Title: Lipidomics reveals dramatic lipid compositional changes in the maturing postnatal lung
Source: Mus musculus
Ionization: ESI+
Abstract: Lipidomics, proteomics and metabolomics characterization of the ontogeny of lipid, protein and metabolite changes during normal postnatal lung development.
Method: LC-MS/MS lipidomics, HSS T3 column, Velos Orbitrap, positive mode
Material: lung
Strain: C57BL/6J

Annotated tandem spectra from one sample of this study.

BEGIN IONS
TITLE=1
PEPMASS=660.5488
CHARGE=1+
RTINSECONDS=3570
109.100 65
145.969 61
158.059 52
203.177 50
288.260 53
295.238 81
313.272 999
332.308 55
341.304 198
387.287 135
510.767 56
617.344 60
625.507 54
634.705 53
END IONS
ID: Best ion formula, uncertain: C41H74NO5+.

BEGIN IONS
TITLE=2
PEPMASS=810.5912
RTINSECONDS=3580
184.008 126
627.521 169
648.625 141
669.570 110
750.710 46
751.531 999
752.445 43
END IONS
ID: Not annotated.

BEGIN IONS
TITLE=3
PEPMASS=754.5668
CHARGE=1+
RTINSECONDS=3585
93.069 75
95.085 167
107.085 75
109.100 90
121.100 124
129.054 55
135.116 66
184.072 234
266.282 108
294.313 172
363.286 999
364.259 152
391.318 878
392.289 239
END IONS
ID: Composition C43H81NO7P+; not identified further. Class: Glycerophospholipids. Estimated probability 1.00.

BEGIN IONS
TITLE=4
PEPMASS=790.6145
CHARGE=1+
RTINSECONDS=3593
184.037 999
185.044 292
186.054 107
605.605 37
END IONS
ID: No confident match or formula.

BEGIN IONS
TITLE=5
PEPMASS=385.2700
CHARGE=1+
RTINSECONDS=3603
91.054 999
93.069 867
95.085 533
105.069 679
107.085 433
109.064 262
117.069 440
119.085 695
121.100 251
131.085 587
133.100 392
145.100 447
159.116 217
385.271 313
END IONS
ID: Composition C25H37O3+; not identified further. Estimated probability 1.00.

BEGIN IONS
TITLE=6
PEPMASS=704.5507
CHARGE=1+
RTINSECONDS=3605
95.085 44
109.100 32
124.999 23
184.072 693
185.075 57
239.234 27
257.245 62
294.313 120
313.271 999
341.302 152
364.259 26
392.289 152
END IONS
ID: [M+H]+ of PC O-31:1, C39H78NO7P (rule-based lipid annotation).

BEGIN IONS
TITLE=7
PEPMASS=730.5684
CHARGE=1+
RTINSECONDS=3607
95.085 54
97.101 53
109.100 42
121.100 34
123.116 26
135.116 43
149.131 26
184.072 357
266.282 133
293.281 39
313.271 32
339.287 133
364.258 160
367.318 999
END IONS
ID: Composition C41H81NO7P+; not identified further. Estimated probability 0.99.

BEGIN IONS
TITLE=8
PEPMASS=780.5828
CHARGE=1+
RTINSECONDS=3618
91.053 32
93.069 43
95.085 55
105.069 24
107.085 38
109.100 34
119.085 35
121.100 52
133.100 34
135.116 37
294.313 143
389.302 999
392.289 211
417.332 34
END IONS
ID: Composition C45H83NO7P+; not identified further. Estimated probability 1.00.

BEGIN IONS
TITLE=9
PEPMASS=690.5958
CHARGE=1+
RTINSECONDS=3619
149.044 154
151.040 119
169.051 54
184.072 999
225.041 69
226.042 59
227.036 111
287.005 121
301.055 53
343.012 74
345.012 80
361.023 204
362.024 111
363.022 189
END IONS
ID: No annotation.

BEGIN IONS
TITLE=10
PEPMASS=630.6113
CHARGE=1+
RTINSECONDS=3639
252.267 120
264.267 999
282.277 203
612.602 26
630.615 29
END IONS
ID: Composition C42H80NO2+; not identified further. Class: Sphingolipids. Estimated probability 1.00.

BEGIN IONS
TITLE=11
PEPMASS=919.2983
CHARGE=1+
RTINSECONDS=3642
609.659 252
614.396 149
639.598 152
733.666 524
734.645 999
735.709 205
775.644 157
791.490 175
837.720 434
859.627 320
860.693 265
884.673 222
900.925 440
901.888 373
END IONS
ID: Unknown.

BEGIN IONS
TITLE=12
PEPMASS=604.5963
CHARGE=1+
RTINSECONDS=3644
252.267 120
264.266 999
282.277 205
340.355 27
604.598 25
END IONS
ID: Cer 18:1;O2/22:0, C40H79NO3, [M+H-H2O]+; ceramide by its class-specific fragments.
